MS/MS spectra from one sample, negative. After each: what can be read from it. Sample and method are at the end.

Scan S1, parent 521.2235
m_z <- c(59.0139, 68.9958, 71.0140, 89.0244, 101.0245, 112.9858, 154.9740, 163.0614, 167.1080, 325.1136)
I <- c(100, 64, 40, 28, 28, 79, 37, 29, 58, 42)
ann <- c("C2H3O2-", NA, "C3H3O2-", "C3H5O3-", "C4H5O3-", NA, NA, "C6H11O5-", "C10H15O2-", "C12H21O10-")
What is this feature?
Likely formula C22H36O11 ([M+HCOO]-, ion C23H37O13-). Confidence 0.97. Eluted at 7.5 min. Collision energy 60.
Candidates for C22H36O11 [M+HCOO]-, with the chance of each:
CC(C)=CCCC(C)=CC(=O)OC1OC(COC2OC(C)C(O)C(O)C2O)C(O)C(O)C1O 0.23
something else 0.77

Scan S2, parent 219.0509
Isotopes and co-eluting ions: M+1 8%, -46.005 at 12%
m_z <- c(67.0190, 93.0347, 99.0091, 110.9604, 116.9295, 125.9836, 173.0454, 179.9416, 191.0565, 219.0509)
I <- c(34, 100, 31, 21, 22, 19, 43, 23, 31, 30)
ann <- c("C4H3O-", "C6H5O-", "C4H3O3-", NA, NA, NA, "C7H9O5- loss of CH2O2", NA, "C7H11O6- loss of CO", "precursor")
What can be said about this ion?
The ion is C8H11O7-. Confidence 0.99. Eluted at 7.5 min. Collision energy 60.

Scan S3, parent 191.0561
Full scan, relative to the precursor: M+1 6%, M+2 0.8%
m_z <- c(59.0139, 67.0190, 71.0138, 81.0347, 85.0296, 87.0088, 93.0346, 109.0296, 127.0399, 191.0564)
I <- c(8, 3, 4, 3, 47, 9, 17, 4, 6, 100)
ann <- c("C2H3O2- acetate or sugar cross-ring ion", "C4H3O-", "C3H3O2-", "C5H5O-", "C4H5O2-", "C3H3O3-", "C6H5O- loss of CH6O5", "C6H5O2- loss of CH6O4", "C6H7O3- loss of CH2O2 + H2O", "precursor")
Which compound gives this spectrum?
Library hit: Quinic acid; C7H12O6; [M-H]-; O=C(O)C1(O)CC(O)C(O)C(O)C1. Eluted at 7.6 min. Collision energy 60.

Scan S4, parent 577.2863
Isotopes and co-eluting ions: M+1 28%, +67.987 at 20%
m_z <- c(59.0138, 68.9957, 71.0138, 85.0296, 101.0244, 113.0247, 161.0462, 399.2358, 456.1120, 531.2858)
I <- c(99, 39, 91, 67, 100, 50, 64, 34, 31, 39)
ann <- c("C2H3O2-", NA, "C3H3O2-", "C4H5O2-", "C4H5O3-", "C5H5O3-", "C6H9O5-", NA, NA, NA)
What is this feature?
The ion is C27H45O13-. Confidence 1.00. Eluted at 7.6 min. Collision energy 60.

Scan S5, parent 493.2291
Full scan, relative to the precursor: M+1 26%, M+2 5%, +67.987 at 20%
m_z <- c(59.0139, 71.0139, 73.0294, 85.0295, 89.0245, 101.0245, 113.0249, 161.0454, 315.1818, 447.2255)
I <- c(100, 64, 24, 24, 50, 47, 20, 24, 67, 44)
ann <- c("C2H3O2-", "C3H3O2-", "C3H5O2-", "C4H5O2-", "C3H5O3-", "C4H5O3-", "C5H5O3-", "C6H9O5-", "C16H27O6-", NA)
What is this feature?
The ion is C22H37O12-. Class: Prenol lipids. Confidence 1.00. Eluted at 7.6 min. Collision energy 60.

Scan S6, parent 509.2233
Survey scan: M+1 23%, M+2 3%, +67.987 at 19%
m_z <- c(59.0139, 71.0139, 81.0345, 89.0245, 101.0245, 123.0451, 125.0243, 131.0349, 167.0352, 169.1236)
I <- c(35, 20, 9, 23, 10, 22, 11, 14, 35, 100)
ann <- c("C2H3O2-", "C3H3O2-", "C5H5O-", "C3H5O3-", "C4H5O3-", "C7H7O2-", "C6H5O3-", "C5H7O4-", "C8H7O4-", "C10H17O2-")
What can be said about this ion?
The ion is C22H37O13-. Confidence 0.99. Eluted at 7.7 min. Collision energy 60.

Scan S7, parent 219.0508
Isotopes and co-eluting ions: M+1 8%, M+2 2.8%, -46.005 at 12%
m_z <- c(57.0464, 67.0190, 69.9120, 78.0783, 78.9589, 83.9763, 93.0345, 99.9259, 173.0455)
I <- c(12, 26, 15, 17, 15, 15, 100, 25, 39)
ann <- c(NA, "C4H3O-", NA, NA, NA, NA, "C6H5O-", NA, "C7H9O5- loss of CH2O2")
Annotation?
The ion is C8H11O7-. Confidence 0.99. Eluted at 7.7 min. Collision energy 60.

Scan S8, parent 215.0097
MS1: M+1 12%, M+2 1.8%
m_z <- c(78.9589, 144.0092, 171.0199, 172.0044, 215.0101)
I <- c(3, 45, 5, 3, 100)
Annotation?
Likely formula C10H4N2O4 ([M-H]-, ion C10H3N2O4-). Confidence 0.99. Eluted at 7.7 min. Collision energy 60.
Candidates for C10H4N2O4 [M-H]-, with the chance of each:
pyrrolo[3,4-f]isoindole-1,3,5,7-tetrone, O=c1[nH]c(=O)c2cc3c(=O)[nH]c(=O)c3cc12 0.49
pyrrolo[3,4-e]isoindole-1,3,6,8-tetrone, O=c1[nH]c(=O)c2c1ccc1c(=O)[nH]c(=O)c12 0.11
3,5-diiminofuro[3,4-f][2]benzofuran-1,7-dione, N=c1oc(=O)c2cc3c(=O)oc(=N)c3cc12 0.04
something else 0.36

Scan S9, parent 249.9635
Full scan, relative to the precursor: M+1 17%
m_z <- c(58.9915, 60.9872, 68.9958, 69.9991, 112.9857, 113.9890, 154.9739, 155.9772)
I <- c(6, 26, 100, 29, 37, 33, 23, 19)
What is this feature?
Not annotated. Eluted at 7.7 min. Collision energy 60.

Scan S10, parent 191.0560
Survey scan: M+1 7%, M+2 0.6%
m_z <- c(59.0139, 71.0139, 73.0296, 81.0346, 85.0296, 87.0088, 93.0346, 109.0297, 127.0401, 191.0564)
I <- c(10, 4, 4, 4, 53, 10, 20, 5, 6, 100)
ann <- c("C2H3O2- acetate or sugar cross-ring ion", "C3H3O2-", "C3H5O2-", "C5H5O-", "C4H5O2-", "C3H3O3-", "C6H5O- loss of CH6O5", "C6H5O2- loss of CH6O4", "C6H7O3- loss of CH2O2 + H2O", "precursor")
Which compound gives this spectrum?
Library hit: Quinic acid; C7H12O6; [M-H]-; O=C(O)C1(O)CC(O)C(O)C(O)C1. Isomers are not excluded. Eluted at 7.8 min. Collision energy 60.

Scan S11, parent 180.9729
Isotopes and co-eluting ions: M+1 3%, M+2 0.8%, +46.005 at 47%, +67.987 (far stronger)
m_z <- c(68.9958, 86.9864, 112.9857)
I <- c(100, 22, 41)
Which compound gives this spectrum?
No annotation. Eluted at 7.8 min. Collision energy 60.

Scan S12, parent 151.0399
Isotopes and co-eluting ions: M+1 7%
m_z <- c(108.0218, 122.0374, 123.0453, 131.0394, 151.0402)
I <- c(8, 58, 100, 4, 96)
ann <- c(NA, "C7H6O2-•", "C7H7O2- loss of CO", NA, "precursor")
Which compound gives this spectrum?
The ion is C8H7O3-. Confidence 1.00. Eluted at 7.8 min. Collision energy 60.

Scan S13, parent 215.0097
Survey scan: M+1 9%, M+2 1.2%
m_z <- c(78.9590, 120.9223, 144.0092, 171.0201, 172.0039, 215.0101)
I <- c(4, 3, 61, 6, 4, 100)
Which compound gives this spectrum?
Likely formula C10H4N2O4 ([M-H]-, ion C10H3N2O4-). Confidence 0.99. Eluted at 7.9 min. Collision energy 60.
Candidates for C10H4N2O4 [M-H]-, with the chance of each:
pyrrolo[3,4-f]isoindole-1,3,5,7-tetrone, O=c1[nH]c(=O)c2cc3c(=O)[nH]c(=O)c3cc12 0.49
pyrrolo[3,4-e]isoindole-1,3,6,8-tetrone, O=c1[nH]c(=O)c2c1ccc1c(=O)[nH]c(=O)c12 0.11
3,5-diiminofuro[3,4-f][2]benzofuran-1,7-dione, N=c1oc(=O)c2cc3c(=O)oc(=N)c3cc12 0.04
something else 0.36

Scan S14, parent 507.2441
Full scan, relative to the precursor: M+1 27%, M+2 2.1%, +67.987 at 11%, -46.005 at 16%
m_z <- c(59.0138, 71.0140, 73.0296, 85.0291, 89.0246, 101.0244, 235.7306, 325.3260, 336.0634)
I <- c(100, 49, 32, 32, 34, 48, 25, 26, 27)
ann <- c("C2H3O2-", "C3H3O2-", "C3H5O2-", "C4H5O2-", "C3H5O3-", "C4H5O3-", NA, NA, NA)
Identity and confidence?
The ion is C23H39O12-. Confidence 1.00. Eluted at 7.9 min. Collision energy 60.

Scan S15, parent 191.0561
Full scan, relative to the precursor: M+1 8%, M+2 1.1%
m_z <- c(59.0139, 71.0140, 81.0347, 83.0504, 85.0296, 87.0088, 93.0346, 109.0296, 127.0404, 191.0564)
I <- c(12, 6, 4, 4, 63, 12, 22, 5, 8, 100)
ann <- c("C2H3O2- acetate or sugar cross-ring ion", "C3H3O2-", "C5H5O-", "C5H7O-", "C4H5O2-", "C3H3O3-", "C6H5O- loss of CH6O5", "C6H5O2- loss of CH6O4", "C6H7O3- loss of CH2O2 + H2O", "precursor")
What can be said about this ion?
Level 2: Quinic acid | C7H12O6 | [M-H]- | O=C(O)C1(O)CC(O)C(O)C(O)C1. Eluted at 7.9 min. Collision energy 60.

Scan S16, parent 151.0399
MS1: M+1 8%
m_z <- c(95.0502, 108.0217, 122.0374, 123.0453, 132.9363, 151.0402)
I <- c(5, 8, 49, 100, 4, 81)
ann <- c("C6H7O- loss of C2O2", NA, "C7H6O2-•", "C7H7O2- loss of CO", NA, "precursor")
Identity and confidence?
The ion is C8H7O3-. Confidence 1.00. Eluted at 7.9 min. Collision energy 60.

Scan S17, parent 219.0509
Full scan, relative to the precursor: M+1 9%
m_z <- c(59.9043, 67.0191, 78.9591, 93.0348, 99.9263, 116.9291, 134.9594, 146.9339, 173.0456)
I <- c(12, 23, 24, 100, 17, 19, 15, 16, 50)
ann <- c(NA, "C4H3O-", NA, "C6H5O-", NA, NA, NA, NA, "C7H9O5- loss of CH2O2")
Best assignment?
The ion is C8H11O7-. Class: Organooxygen compounds. Confidence 0.99. Eluted at 8.0 min. Collision energy 60.

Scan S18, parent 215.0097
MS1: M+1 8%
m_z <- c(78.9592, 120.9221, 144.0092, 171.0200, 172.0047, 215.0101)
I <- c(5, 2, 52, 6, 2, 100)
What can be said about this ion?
Likely formula C10H4N2O4 ([M-H]-, ion C10H3N2O4-). Confidence 0.99. Eluted at 8.0 min. Collision energy 60.
Candidates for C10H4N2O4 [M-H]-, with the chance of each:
pyrrolo[3,4-f]isoindole-1,3,5,7-tetrone, O=c1[nH]c(=O)c2cc3c(=O)[nH]c(=O)c3cc12 0.49
pyrrolo[3,4-e]isoindole-1,3,6,8-tetrone, O=c1[nH]c(=O)c2c1ccc1c(=O)[nH]c(=O)c12 0.11
3,5-diiminofuro[3,4-f][2]benzofuran-1,7-dione, N=c1oc(=O)c2cc3c(=O)oc(=N)c3cc12 0.04
something else 0.36

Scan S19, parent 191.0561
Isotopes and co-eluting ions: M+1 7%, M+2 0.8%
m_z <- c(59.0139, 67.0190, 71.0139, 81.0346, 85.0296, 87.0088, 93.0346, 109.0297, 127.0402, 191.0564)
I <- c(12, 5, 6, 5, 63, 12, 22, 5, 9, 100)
ann <- c("C2H3O2- acetate or sugar cross-ring ion", "C4H3O-", "C3H3O2-", "C5H5O-", "C4H5O2-", "C3H3O3-", "C6H5O- loss of CH6O5", "C6H5O2- loss of CH6O4", "C6H7O3- loss of CH2O2 + H2O", "precursor")
Annotation?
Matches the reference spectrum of Quinic acid. Formula C7H12O6, ion [M-H]-, structure OC(=O)C1(O)CC(O)C(O)C(O)C1. Eluted at 8.1 min. Collision energy 60.

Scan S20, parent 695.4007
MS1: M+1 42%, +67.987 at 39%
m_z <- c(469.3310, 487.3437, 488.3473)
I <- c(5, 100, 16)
ann <- c(NA, "C30H47O5-", NA)
What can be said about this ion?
Likely formula C36H58O10 ([M+HCOO]-, ion C37H59O12-). Confidence 0.96. Eluted at 8.1 min. Collision energy 60.
Candidates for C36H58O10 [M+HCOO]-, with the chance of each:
Pedunculoside, CC1CCC2(C(=O)OC3OC(CO)C(O)C(O)C3O)CCC3(C)C(=CCC4C5(C)CCC(O)C(C)(CO)C5CCC43C)C2C1(C)O 0.19
Rosamultin, CC1CCC2(C(=O)OC3OC(CO)C(O)C(O)C3O)CCC3(C)C(=CCC4C5(C)CC(O)C(O)C(C)(C)C5CCC43C)C2C1(C)O 0.09
something else 0.72

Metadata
Instrument: Thermo Q Exactive Orbitrap
This injection: run type: pooled QC; method: negative mode; chromatography: Reversed phase; ACQUITY UPLC BEH C18 (100 x 2.1mm,1.7um); material: Plant
Data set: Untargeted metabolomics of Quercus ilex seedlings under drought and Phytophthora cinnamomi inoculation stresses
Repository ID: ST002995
